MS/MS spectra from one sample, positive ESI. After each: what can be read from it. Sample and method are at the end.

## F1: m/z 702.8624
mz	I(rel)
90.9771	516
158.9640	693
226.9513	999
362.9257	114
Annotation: No confident match or formula. It comes off at 814 s.

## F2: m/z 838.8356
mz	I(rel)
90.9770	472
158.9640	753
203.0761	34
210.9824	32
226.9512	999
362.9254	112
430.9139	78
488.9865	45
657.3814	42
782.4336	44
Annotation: No confident match or formula. It comes off at 652 s.

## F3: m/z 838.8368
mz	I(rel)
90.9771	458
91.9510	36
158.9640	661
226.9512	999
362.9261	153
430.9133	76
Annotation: Unknown. It comes off at 748 s.

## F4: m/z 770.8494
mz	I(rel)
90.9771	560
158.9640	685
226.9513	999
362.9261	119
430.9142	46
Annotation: Unassigned. It comes off at 755 s.

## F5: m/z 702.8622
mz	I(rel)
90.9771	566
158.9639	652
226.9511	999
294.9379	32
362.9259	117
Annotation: Unassigned. It comes off at 765 s.

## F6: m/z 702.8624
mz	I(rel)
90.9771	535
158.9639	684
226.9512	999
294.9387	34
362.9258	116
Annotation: No annotation. It comes off at 743 s.

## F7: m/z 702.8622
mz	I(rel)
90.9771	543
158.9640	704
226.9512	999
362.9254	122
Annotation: Not annotated. It comes off at 701 s.

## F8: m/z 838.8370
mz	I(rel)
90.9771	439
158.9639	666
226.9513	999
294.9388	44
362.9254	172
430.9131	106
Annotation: Unknown. It comes off at 820 s.

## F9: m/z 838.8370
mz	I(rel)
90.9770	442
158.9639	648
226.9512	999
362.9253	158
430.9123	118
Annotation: No confident match or formula. It comes off at 781 s.

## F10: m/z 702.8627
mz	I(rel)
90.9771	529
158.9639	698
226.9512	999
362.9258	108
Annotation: Unassigned. It comes off at 798 s.

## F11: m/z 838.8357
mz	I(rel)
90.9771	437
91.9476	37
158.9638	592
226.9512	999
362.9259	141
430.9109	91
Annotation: Unassigned. It comes off at 743 s.

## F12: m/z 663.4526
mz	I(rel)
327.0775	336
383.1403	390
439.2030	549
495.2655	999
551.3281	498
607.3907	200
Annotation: Neutral formula C42H63O4P ([M+H]+); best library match Tris(2,4-di-tert-butylphenyl)phosphate, SMILES CC(C)(C)c1ccc(OP(=O)(Oc2ccc(C(C)(C)C)cc2C(C)(C)C)Oc2ccc(C(C)(C)C)cc2C(C)(C)C)c(C(C)(C)C)c1. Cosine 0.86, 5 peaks. It comes off at 663 s.
Peaks: m/z 383.1403 C22H24O4P+; m/z 439.2030 C26H32O4P+; m/z 495.2655 C30H40O4P+; m/z 551.3281 C34H48O4P+; m/z 607.3907 C38H56O4P+ (C4H8 lost)

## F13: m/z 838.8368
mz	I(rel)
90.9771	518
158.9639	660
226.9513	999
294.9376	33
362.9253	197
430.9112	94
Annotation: Unknown. It comes off at 754 s.

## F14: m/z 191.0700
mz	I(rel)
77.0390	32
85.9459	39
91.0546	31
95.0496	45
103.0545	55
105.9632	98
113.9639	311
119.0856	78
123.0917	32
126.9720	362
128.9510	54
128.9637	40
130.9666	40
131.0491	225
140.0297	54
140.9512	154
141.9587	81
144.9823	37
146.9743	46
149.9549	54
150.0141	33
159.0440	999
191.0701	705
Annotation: The ion is C11H11O3+. Confidence 0.99. It comes off at 848 s.
Peaks: m/z 95.0496 C6H7O+ (C5H4O2 lost); m/z 103.0545 C8H7+ (C3H4O3 lost); m/z 119.0856 C9H11+ (C2O3 lost); m/z 131.0491 C9H7O+ (C2H4O2 lost); m/z 159.0440 C10H7O2+ (CH4O lost); m/z 191.0701 precursor

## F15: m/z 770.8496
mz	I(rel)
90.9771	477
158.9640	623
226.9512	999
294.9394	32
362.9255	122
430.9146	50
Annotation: Unknown. It comes off at 782 s.

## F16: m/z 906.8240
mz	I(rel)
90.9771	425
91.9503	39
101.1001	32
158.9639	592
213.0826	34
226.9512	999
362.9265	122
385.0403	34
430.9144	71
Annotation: Not annotated. It comes off at 771 s.

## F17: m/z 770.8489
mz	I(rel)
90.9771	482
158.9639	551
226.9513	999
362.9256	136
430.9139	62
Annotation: No confident match or formula. It comes off at 633 s.

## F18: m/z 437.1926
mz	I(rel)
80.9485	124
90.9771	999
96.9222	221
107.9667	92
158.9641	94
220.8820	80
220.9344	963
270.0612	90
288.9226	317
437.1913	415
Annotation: No annotation. It comes off at 844 s.

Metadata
Source: Stachytarpheta cayennensis
Mass spectrometer: Q Exactive
Latitude and longitude as deposited: 21.64 N, 158.07 W
Method: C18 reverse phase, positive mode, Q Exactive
Extract: methanol-water (4:1)
Material: plant
Study: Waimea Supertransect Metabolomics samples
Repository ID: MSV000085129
